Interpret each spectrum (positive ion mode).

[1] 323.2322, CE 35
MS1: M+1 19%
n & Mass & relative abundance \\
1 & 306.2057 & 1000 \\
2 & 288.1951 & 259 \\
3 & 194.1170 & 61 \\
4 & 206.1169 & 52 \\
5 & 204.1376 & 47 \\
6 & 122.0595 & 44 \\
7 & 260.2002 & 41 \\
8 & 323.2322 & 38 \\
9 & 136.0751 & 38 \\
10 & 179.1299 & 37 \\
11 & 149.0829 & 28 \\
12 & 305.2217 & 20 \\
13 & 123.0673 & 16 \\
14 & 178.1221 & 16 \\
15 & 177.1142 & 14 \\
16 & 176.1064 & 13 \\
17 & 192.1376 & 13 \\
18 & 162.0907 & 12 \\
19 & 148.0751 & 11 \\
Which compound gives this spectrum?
Composition C18H31N2O3+; not identified further. RT = 3.2 min.
Assigned peaks: 122.0595 C7H8NO+; 194.1170 C11H16NO2+; 204.1376 C13H18NO+; 206.1169 C12H16NO2+; 260.2002 C17H26NO+ (loss of CH5NO2); 288.1951 C18H26NO2+ (loss of H2O + NH3); 306.2057 C18H28NO3+ (loss of NH3); 323.2322 precursor

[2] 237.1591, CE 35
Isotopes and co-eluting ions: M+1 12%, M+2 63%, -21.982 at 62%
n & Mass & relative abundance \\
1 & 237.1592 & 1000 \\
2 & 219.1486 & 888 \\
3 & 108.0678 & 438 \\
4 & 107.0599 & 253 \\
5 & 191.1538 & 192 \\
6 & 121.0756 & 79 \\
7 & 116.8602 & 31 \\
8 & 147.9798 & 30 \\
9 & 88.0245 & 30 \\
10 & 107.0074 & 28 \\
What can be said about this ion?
Ion C13H21N2O2+, likely [M+H]+ of C13H20N2O2; structure open. RT = 3.2 min.
Assigned peaks: 107.0599 C6H7N2+; 108.0678 C6H8N2+•; 121.0756 C7H9N2+; 191.1538 C12H19N2+ (loss of CH2O2); 219.1486 C13H19N2O+ (loss of H2O); 237.1592 precursor

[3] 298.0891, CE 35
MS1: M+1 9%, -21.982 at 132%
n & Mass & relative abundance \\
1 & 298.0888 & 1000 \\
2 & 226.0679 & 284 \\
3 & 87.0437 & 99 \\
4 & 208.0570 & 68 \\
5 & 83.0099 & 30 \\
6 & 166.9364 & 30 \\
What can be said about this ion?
Composition C11H17NNaO7+; not identified further. RT = 3.3 min.
Chance of each structure for C11H17NO7 [M+Na]+: CC(O)=NC1C2OCC(O2)C(O)C1OC(C)C(=O)O, p=0.14; CC(=O)NC1C2COC(O2)C(O)C1OC(C)C(=O)O, p=0.06; something else, p=0.80
Assigned peaks: 83.0099 C2H4NaO2+; 87.0437 C4H7O2+; 208.0570 C8H11NNaO4+ (loss of C3H6O3); 226.0679 C8H13NNaO5+ (loss of C3H4O2); 298.0888 precursor

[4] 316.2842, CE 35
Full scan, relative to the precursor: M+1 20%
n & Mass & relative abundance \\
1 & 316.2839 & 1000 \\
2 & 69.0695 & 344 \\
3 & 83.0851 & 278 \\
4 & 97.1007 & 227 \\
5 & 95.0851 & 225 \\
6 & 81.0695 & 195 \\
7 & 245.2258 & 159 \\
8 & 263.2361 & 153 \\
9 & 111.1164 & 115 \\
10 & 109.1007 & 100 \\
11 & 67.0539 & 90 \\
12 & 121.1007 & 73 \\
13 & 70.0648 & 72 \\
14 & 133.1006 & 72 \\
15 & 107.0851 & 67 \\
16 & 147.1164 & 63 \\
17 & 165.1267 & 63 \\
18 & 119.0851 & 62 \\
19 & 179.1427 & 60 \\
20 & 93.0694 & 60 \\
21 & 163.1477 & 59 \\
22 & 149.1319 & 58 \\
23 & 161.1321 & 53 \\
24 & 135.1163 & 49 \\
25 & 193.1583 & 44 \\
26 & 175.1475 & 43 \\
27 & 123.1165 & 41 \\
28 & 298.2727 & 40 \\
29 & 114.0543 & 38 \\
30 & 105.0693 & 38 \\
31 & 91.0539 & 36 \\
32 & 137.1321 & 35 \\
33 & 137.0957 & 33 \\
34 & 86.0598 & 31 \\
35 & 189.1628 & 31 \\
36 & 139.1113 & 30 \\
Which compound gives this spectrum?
Composition C18H38NO3+; not identified further. RT = 3.3 min.
Assigned peaks: 67.0539 C5H7+; 69.0695 C5H9+; 81.0695 C6H9+; 83.0851 C6H11+; 91.0539 C7H7+; 93.0694 C7H9+; 95.0851 C7H11+; 97.1007 C7H13+; 105.0693 C8H9+; 107.0851 C8H11+; 109.1007 C8H13+; 111.1164 C8H15+; 119.0851 C9H11+; 121.1007 C9H13+; 123.1165 C9H15+; 133.1006 C10H13+; 135.1163 C10H15+; 137.0957 C9H13O+; 137.1321 C10H17+; 139.1113 C9H15O+; 147.1164 C11H15+; 149.1319 C11H17+; 161.1321 C12H17+; 163.1477 C12H19+; 165.1267 C11H17O+; 245.2258 C18H29+ (loss of H9NO3); 263.2361 C18H31O+ (loss of 2 H2O + NH3); 298.2727 C18H36NO2+ (loss of H2O); 316.2839 precursor

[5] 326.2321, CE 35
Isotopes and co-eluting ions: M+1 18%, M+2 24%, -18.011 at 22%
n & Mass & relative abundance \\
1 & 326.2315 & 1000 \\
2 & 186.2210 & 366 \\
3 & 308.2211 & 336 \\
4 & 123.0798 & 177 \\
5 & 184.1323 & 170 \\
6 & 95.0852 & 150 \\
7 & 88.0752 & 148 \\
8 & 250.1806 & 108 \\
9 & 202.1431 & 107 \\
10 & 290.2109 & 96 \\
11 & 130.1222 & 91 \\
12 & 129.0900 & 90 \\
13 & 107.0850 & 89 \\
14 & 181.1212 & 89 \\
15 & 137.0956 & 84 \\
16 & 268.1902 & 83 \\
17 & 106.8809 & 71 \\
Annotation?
Composition C18H32NO4+; not identified further. RT = 3.3 min.
Assigned peaks: 88.0752 C4H10NO+; 95.0852 C7H11+; 107.0850 C8H11+; 123.0798 C8H11O+; 129.0900 C7H13O2+; 130.1222 C7H16NO+; 137.0956 C9H13O+; 181.1212 C11H17O2+; 184.1323 C10H18NO2+; 186.2210 C12H28N+; 202.1431 C10H20NO3+; 268.1902 C15H26NO3+ (loss of C3H6O); 290.2109 C18H28NO2+ (loss of 2 H2O); 308.2211 C18H30NO3+ (loss of H2O); 326.2315 precursor

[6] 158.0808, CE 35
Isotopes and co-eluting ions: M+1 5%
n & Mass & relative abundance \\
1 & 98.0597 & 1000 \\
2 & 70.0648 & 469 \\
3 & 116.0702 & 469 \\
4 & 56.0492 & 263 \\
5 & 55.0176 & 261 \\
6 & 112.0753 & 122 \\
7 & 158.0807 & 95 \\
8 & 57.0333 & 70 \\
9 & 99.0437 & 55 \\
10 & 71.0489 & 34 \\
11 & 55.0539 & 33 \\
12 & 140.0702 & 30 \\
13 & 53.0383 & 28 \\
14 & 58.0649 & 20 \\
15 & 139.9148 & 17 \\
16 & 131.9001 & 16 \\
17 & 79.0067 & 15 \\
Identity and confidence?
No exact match. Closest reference: 1-Acetylpiperidine-4-carboxylic acid, CC(=O)N1CCC(C(=O)O)CC1 ([M+H]+ 172.0968), shifted by -14.0157 (-CH2). 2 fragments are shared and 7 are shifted. That gives C7H11NO3 ([M+H]+). Probably one CH2 fewer (demethylated form or lower homolog); the site is not known. The link is tentative. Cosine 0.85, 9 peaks. RT = 3.3 min.
Assigned peaks: 53.0383 C4H5+; 55.0176 C3H3O+; 55.0539 C4H7+; 56.0492 C3H6N+; 70.0648 C4H8N+ (loss of C3H4O3); 98.0597 C5H8NO+ (loss of C2H4O2); 112.0753 C6H10NO+ (loss of CH2O2); 116.0702 C5H10NO2+ (loss of C2H2O); 140.0702 C7H10NO2+ (loss of H2O); 158.0807 precursor

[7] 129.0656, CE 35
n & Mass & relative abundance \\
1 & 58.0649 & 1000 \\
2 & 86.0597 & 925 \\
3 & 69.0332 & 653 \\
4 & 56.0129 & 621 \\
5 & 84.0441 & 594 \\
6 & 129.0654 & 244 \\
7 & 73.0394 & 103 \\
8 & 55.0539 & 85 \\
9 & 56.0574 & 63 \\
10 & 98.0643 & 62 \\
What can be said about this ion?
[M+H]+, C5H8N2O2, CC1CNC(=O)NC1=O, 5,6-dihydro thymine [level 2] No standard was run, so an isomer is possible. (Diazines). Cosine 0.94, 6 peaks. RT = 3.3 min.
Assigned peaks: 56.0129 C2H2NO+ (loss of C3H7NO); 58.0649 C3H8N+ (loss of C2HNO2); 69.0332 C4H5O+ (loss of CH4N2O); 73.0394 C2H5N2O+ (loss of C3H4O); 84.0441 C4H6NO+ (loss of CH3NO); 86.0597 C4H8NO+ (loss of HNCO); 129.0654 precursor

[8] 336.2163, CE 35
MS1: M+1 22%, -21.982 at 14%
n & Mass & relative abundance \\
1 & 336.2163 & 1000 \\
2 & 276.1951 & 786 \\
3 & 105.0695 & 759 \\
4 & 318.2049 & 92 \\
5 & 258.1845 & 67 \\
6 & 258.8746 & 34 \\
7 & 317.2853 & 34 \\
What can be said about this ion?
Composition C19H30NO4+; not identified further. RT = 3.2 min.
Assigned peaks: 105.0695 C8H9+; 258.1845 C17H24NO+ (loss of C2H6O3); 276.1951 C17H26NO2+ (loss of C2H4O2); 318.2049 C19H28NO3+ (loss of H2O); 336.2163 precursor

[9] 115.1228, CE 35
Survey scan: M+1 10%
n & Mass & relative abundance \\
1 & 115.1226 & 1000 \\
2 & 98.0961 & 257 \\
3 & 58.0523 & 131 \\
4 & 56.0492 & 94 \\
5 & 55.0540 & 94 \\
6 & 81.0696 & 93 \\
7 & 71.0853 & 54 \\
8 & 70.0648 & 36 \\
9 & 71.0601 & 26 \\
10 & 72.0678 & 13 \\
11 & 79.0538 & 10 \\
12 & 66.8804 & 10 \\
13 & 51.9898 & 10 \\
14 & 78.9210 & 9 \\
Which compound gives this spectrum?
Ion C6H15N2+, likely [M+H]+ of C6H14N2; structure open. Likely class: Organonitrogen compounds. RT = 3.3 min.
Chance of each structure for C6H14N2 [M+H]+: hexanimidamide, CCCCCC(=N)N, p=0.23; 4-methylpentanimidamide, CC(C)CCC(=N)N, p=0.05; something else, p=0.72
Assigned peaks: 55.0540 C4H7+ (loss of C2H8N2); 56.0492 C3H6N+ (loss of C3H9N); 70.0648 C4H8N+ (loss of C2H7N); 71.0601 C3H7N2+ (loss of C3H8); 71.0853 C5H11+ (loss of CH4N2); 98.0961 C6H12N+ (loss of NH3); 115.1226 precursor

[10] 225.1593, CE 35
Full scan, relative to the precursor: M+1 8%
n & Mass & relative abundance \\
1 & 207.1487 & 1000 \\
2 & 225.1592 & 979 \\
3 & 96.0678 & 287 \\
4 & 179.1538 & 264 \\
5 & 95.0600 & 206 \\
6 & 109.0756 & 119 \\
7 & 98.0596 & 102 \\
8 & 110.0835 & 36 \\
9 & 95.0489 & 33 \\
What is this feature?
Ion C12H21N2O2+, likely [M+H]+ of C12H20N2O2; structure open. Likely class: Fatty Acyls. RT = 3.3 min.
Chance of each structure for C12H20N2O2 [M+H]+: 8-(1-methylimidazol-2-yl)octanoic acid, Cn1ccnc1CCCCCCCC(=O)O, p=0.50; something else, p=0.50
Assigned peaks: 95.0600 C5H7N2+; 98.0596 C5H8NO+; 109.0756 C6H9N2+; 179.1538 C11H19N2+ (loss of CH2O2); 207.1487 C12H19N2O+ (loss of H2O); 225.1592 precursor

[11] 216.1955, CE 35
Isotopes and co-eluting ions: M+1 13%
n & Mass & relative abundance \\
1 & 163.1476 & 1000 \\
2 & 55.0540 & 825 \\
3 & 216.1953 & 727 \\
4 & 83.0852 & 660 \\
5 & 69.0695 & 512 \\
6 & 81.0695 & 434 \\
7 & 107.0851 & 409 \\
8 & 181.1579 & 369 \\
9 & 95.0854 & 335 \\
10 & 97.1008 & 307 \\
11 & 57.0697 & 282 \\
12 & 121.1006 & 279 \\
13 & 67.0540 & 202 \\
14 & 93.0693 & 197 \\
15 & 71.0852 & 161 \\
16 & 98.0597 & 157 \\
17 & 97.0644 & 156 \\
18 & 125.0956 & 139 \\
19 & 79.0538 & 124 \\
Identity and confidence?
Composition C12H26NO2+; not identified further. RT = 3.3 min.
Assigned peaks: 55.0540 C4H7+; 57.0697 C4H9+; 67.0540 C5H7+; 69.0695 C5H9+; 71.0852 C5H11+; 79.0538 C6H7+; 81.0695 C6H9+; 83.0852 C6H11+; 93.0693 C7H9+; 95.0854 C7H11+; 97.0644 C6H9O+; 97.1008 C7H13+; 98.0597 C5H8NO+; 107.0851 C8H11+; 121.1006 C9H13+ (loss of C3H13NO2); 163.1476 C12H19+ (loss of 2 H2O + NH3); 181.1579 C12H21O+ (loss of H2O + NH3); 216.1953 precursor

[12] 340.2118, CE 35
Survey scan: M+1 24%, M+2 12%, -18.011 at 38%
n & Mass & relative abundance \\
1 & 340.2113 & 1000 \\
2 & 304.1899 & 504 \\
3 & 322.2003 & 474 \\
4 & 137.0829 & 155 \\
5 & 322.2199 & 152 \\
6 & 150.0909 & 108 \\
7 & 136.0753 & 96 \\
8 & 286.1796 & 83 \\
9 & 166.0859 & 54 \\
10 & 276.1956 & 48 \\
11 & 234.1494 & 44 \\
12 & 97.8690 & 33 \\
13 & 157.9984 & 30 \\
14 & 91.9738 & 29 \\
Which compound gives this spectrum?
Ion C18H30NO5+, likely [M+H]+ of C18H29NO5; structure open. RT = 3.2 min.
Assigned peaks: 136.0753 C8H10NO+; 137.0829 C8H11NO+•; 150.0909 C9H12NO+; 166.0859 C9H12NO2+; 276.1956 C17H26NO2+ (loss of CH2O2 + H2O); 286.1796 C18H24NO2+ (loss of 3 H2O); 304.1899 C18H26NO3+ (loss of 2 H2O); 322.2003 C18H28NO4+ (loss of H2O); 340.2113 precursor

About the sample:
Source: Homo sapiens
Mass spectrometer: Obitrap ID-X Tribrid
Decomposition stage: Skeletonised
Material: tibial bone
Time: 872 days post-mortem
Method: HILIC, positive ESI, metabolomics
Clinical group: deceased body donor
Project: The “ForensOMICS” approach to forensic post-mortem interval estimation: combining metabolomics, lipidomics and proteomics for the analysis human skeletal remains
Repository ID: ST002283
